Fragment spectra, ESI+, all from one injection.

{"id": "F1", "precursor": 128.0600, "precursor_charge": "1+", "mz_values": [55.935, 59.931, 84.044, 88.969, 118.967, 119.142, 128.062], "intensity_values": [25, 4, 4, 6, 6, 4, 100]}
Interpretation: Unassigned. It comes off at 5.8 min.

{"id": "F2", "precursor": 286.2737, "precursor_charge": "1+", "mz_values": [57.070, 60.045, 69.071, 71.086, 81.070, 95.086, 113.904, 120.037, 199.005, 208.023, 240.270, 256.265, 268.264, 286.275], "intensity_values": [8, 9, 4, 4, 6, 6, 3, 4, 4, 4, 9, 41, 29, 100], "assignment": ["C4H9+", "C2H6NO+", "C5H9+", "C5H11+", "C6H9+", "C7H11+", "", "", "", "", "C16H34N+", "C16H34NO+", "C17H34NO+", "precursor"]}
Interpretation: C17H36NO2+; most likely C17H35NO2 as [M+H]+. No structure assigned. Confidence 0.72. It comes off at 5.8 min.
Ranked candidates for C17H35NO2 [M+H]+: 14% 3-dehydro-15-methylhexadecasphinganine, CC(C)CCCCCCCCCCCC(=O)C(N)CO; 4% 2-amino-1-hydroxyheptadecan-3-one, CCCCCCCCCCCCCCC(=O)C(N)CO; 82% other

{"id": "F3", "precursor": 309.2420, "precursor_charge": "1+", "mz_values": [67.055, 81.070, 93.070, 95.086, 107.086, 121.101, 133.101, 135.117, 147.117, 149.133, 151.112, 259.206, 277.215, 309.242], "intensity_values": [39, 35, 31, 15, 25, 66, 26, 58, 14, 20, 26, 14, 100, 45], "assignment": ["C5H7+", "C6H9+", "C7H9+", "C7H11+", "C8H11+", "C9H13+", "C10H13+", "C10H15+", "C11H15+", "C11H17+", "C10H15O+", "C18H27O+", "C18H29O2+", "precursor"]}
Interpretation: The ion is C19H33O3+. Likely class: Fatty Acyls. Confidence 1.00. It comes off at 5.8 min.

{"id": "F4", "precursor": 396.3111, "precursor_charge": "1+", "mz_values": [60.081, 67.055, 69.070, 81.070, 85.029, 86.032, 95.086, 144.102, 396.311], "intensity_values": [15, 2, 4, 3, 100, 2, 2, 3, 40], "assignment": ["C3H10N+", "", "", "", "C4H5O2+", "", "", "", "precursor"]}
Interpretation: The ion is C23H42NO4+. Likely class: Fatty Acyls. Confidence 1.00. It comes off at 5.9 min.

{"id": "F5", "precursor": 189.1276, "precursor_charge": "1+", "mz_values": [52.972, 95.085, 105.070, 119.086, 133.101, 147.117, 174.105, 189.128], "intensity_values": [5, 6, 8, 10, 14, 12, 6, 100], "assignment": ["", "C7H11+", "C8H9+", "C9H11+", "C10H13+", "C11H15+", "C12H14O+•", "precursor"]}
Interpretation: The ion is C13H17O+. Confidence 1.00. It comes off at 5.9 min.

{"id": "F6", "precursor": 245.2263, "precursor_charge": "1+", "mz_values": [81.070, 93.070, 95.086, 107.086, 119.086, 121.101, 133.101, 147.117, 149.133, 161.133, 163.148, 175.149, 189.164, 245.227], "intensity_values": [18, 15, 21, 12, 20, 17, 29, 19, 17, 21, 12, 19, 12, 100], "assignment": ["C6H9+", "C7H9+", "C7H11+", "C8H11+", "C9H11+", "C9H13+", "C10H13+", "C11H15+", "C11H17+", "C12H17+", "C12H19+", "C13H19+", "C14H21+", "precursor"]}
Interpretation: The ion is C18H29+. Confidence 1.00. It comes off at 6.0 min.

{"id": "F7", "precursor": 454.2926, "precursor_charge": "1+", "mz_values": [57.070, 67.055, 69.070, 71.086, 79.014, 81.070, 85.101, 95.086, 97.102, 109.101, 276.203, 313.273, 314.276, 333.088], "intensity_values": [25, 4, 4, 15, 3, 6, 7, 8, 3, 5, 3, 100, 4, 4], "assignment": ["C4H9+", "C5H7+", "", "C5H11+", "", "C6H9+", "C6H13+", "C7H11+", "", "C8H13+", "", "C19H37O3+", "", ""]}
Interpretation: LPE 16:0, C21H44NO7P, [M+H]+; lysophosphatidylethanolamine by its class-specific fragments. Branching and the place of the chain on the backbone are not determined. It comes off at 6.1 min.

{"id": "F8", "precursor": 187.1117, "precursor_charge": "1+", "mz_values": [52.949, 88.022, 90.010, 95.105, 107.086, 112.989, 117.070, 131.085, 145.065, 145.101, 159.117, 172.089, 187.112], "intensity_values": [2, 17, 2, 3, 3, 3, 27, 6, 21, 24, 6, 3, 100], "assignment": ["", "", "", "", "C8H11+", "", "C9H9+", "C10H11+", "C10H9O+", "C11H13+", "C12H15+", "C12H12O+•", "precursor"]}
Interpretation: The ion is C13H15O+. Confidence 0.99. It comes off at 6.1 min.

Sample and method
Organism: Mus musculus
Acquired on: Q Exactive
Setting: chronic disruption of rhythms
Material: feces
Strain: C57BL/6N
Social defeat: SHC
Time: day 62
Treatment: vehicle (borate-buffered saline)
Method: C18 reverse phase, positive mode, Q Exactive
Latitude and longitude as deposited: 40.10 N, 107.25 W
Title: ONR Primary - Stool
MassIVE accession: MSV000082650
